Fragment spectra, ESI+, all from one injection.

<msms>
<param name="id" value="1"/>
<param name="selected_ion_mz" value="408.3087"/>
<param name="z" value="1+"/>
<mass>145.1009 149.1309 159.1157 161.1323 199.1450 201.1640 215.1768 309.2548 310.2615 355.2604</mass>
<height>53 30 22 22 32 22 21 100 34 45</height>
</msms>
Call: [M+NH4]+ of C24H38O4. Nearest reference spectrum 12-Ketolithocholic acid, CC(CCC(=O)O)C1CCC2C3CCC4CC(O)CCC4(C)C3CC(=O)C12C; the fit is partial, so an isomer is as likely. Compound class: Lipids and lipid-like molecules / Steroids and steroid derivatives. Retention time: 5.9 min.
Peak formulas, by exact mass: 355.2604 C24H35O2+ (2 H2O + NH3 lost); 309.2548 C23H33+ (CH9NO4 lost); 201.1640 C15H21+; 161.1323 C12H17+; 159.1157 C12H15+; 149.1309 C11H17+; 145.1009 C11H13+

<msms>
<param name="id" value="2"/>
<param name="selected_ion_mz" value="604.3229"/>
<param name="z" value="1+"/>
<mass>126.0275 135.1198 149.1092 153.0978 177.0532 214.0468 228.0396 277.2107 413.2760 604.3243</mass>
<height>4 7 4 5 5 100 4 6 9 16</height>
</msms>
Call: C34H47NNaO7+; most likely C34H47NO7 as [M+Na]+. No structure assigned. Likely class: Steroids and steroid derivatives. This ion alone may not settle the call. Retention time: 5.9 min.
Peak formulas, by exact mass: 604.3243 C34H47NNaO7+ (precursor); 214.0468 C10H9NNaO3+

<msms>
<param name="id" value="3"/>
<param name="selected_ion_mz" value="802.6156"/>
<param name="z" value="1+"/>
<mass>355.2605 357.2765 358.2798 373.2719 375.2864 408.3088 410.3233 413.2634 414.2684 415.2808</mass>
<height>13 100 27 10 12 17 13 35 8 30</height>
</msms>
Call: Composition C48H84NO8+; not identified further. This ion alone may not settle the call. Retention time: 6.3 min.
Peak formulas, by exact mass: 415.2808 C26H39O4+; 410.3233 C24H44NO4+; 408.3088 C24H42NO4+; 375.2864 C24H39O3+; 373.2719 C24H37O3+; 357.2765 C24H37O2+; 355.2605 C24H35O2+

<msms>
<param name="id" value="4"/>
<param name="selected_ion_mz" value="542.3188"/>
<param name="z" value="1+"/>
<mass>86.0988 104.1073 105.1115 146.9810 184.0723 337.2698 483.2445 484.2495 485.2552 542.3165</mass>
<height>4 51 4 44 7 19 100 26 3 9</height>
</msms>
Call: Composition C26H50NNaO7P+; not identified further. Retention time: 6.4 min.
Peak formulas, by exact mass: 542.3165 C26H50NNaO7P+ (precursor); 483.2445 C23H41NaO7P+ (C3H9N lost); 337.2698 C19H38NaO3+; 146.9810 C2H5NaO4P+; 104.1073 C5H14NO+

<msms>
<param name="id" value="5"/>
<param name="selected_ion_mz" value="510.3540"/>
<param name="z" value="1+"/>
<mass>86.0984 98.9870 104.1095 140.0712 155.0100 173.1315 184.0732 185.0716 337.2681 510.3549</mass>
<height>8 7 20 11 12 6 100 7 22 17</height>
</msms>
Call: C25H53NO7P+; most likely C25H52NO7P as [M+H]+. No structure assigned. Likely class: Glycerophospholipids. Retention time: 6.9 min.
Peak formulas, by exact mass: 510.3549 C25H53NO7P+ (precursor); 184.0732 C5H15NO4P+; 173.1315 C13H17+; 155.0100 C3H8O5P+; 140.0712 C7H10NO2+

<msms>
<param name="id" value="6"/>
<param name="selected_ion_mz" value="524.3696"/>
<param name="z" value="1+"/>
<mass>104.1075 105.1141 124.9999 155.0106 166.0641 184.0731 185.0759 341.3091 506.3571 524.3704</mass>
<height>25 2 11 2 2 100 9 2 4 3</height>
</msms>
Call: Level 3: LPC 18:0 | C26H54NO7P | [M+H]+. Retention time: 7.2 min.
Peak formulas, by exact mass: 524.3704 C26H55NO7P+ (precursor); 184.0731 C5H15NO4P+; 124.9999 C2H6O4P+; 104.1075 C5H14NO+

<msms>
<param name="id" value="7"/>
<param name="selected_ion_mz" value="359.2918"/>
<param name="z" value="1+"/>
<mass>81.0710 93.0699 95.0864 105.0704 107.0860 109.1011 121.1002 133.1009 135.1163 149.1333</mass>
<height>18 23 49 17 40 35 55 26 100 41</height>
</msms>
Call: Composition C24H39O2+; not identified further. Likely class: Steroids and steroid derivatives. Retention time: 7.2 min.
Peak formulas, by exact mass: 149.1333 C11H17+; 135.1163 C10H15+; 133.1009 C10H13+; 121.1002 C9H13+; 109.1011 C8H13+; 107.0860 C8H11+; 105.0704 C8H9+; 95.0864 C7H11+; 93.0699 C7H9+; 81.0710 C6H9+

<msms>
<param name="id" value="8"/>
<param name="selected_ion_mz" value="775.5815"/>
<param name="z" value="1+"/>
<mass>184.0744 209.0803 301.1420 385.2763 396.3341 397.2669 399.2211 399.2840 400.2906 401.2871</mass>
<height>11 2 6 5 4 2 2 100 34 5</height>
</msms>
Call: Composition C48H80NaO6+; not identified further. Retention time: 7.3 min.
Peak formulas, by exact mass: 399.2840 C24H40NaO3+; 385.2763 C25H37O3+

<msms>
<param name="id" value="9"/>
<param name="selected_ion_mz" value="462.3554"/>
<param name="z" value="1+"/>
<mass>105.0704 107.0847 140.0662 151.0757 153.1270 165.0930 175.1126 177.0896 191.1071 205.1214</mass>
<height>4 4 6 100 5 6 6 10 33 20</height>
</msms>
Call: C28H48NO4+; most likely C28H44O4 as [M+NH4]+. No structure assigned. Likely class: Prenol lipids. Retention time: 7.4 min.
Peak formulas, by exact mass: 205.1214 C13H17O2+; 191.1071 C12H15O2+; 177.0896 C11H13O2+; 175.1126 C12H15O+; 153.1270 C10H17O+; 151.0757 C9H11O2+; 107.0847 C8H11+; 105.0704 C8H9+

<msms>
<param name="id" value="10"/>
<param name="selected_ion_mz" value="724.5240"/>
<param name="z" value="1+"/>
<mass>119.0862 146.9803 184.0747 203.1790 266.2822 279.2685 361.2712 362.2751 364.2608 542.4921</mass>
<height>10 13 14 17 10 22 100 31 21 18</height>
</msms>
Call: Composition C41H75NO7P+; not identified further. Retention time: 8.8 min.
Peak formulas, by exact mass: 542.4921 C36H64NO2+; 361.2712 C23H37O3+; 279.2685 C19H35O+; 266.2822 C18H36N+; 203.1790 C15H23+; 119.0862 C9H11+

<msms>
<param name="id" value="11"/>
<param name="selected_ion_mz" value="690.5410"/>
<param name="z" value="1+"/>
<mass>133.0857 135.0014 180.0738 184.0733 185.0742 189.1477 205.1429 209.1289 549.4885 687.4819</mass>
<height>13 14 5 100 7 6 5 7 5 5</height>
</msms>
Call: ether phosphatidylcholine; PC O-30:1; C38H76NO7P; [M+H]+. Sum composition; the individual chains are not resolved. Retention time: 9.1 min.
Peak formulas, by exact mass: 549.4885 C35H65O4+; 209.1289 C9H22O3P+; 205.1429 C10H21O4+; 189.1477 C10H21O3+; 184.0733 C5H15NO4P+

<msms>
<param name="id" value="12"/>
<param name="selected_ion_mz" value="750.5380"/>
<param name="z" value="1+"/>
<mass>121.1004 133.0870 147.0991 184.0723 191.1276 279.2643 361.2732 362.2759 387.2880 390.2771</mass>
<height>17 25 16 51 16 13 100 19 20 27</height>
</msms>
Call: Composition C43H77NO7P+; not identified further. Retention time: 9.5 min.
Peak formulas, by exact mass: 387.2880 C25H39O3+; 361.2732 C23H37O3+; 191.1276 C9H19O4+; 184.0723 C5H15NO4P+; 121.1004 C9H13+

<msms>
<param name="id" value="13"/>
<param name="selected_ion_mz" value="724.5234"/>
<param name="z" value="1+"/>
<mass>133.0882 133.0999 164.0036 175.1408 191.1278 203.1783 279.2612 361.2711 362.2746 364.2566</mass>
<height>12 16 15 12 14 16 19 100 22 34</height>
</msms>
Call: Composition C41H75NO7P+; not identified further. Likely class: Glycerophospholipids. Retention time: 9.8 min.
Peak formulas, by exact mass: 361.2711 C23H37O3+; 203.1783 C15H23+; 191.1278 C9H19O4+; 133.0999 C10H13+

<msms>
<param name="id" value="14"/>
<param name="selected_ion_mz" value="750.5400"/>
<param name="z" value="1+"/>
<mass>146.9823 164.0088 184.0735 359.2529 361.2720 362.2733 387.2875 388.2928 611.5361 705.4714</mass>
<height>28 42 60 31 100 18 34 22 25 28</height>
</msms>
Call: Composition C43H77NO7P+; not identified further. Likely class: Glycerophospholipids. Retention time: 13.2 min.
Peak formulas, by exact mass: 387.2875 C25H39O3+; 361.2720 C23H37O3+; 184.0735 C5H15NO4P+

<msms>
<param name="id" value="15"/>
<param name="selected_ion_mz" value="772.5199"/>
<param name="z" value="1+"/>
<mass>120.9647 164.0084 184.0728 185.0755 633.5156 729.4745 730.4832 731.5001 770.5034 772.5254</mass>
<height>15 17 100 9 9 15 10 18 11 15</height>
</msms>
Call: Composition C43H76NNaO7P+; not identified further. Likely class: Glycerophospholipids. This ion alone may not settle the call. Retention time: 13.2 min.
Peak formulas, by exact mass: 772.5254 C43H76NNaO7P+ (precursor); 730.4832 C40H70NNaO7P+ (C3H6 lost); 164.0084 C2H8NNaO4P+

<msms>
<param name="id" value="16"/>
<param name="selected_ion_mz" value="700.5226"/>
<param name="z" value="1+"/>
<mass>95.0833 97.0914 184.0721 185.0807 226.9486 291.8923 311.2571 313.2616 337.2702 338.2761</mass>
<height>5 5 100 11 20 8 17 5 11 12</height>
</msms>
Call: Ion formula probably C39H75NO7P+. Likely class: Glycerophospholipids. Retention time: 13.2 min.
Peak formulas, by exact mass: 337.2702 C21H37O3+; 311.2571 C19H35O3+; 185.0807 C9H13O4+; 184.0721 C5H15NO4P+

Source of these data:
Source: Mus musculus
Instrument: maXis 4G
Preparation in this study: Samples extracted with methanol-water (7:3) with sulfadimethoxine internal standard; reverse phase C18 LC-MS on a maXis qTOF, positive electrospray.
This injection: extract: methanol-water (7:3); material: feces; treatment: glycocholic acid gavage
Project: Bile acids gavage experiment
Tags: bile acids, mice
Repository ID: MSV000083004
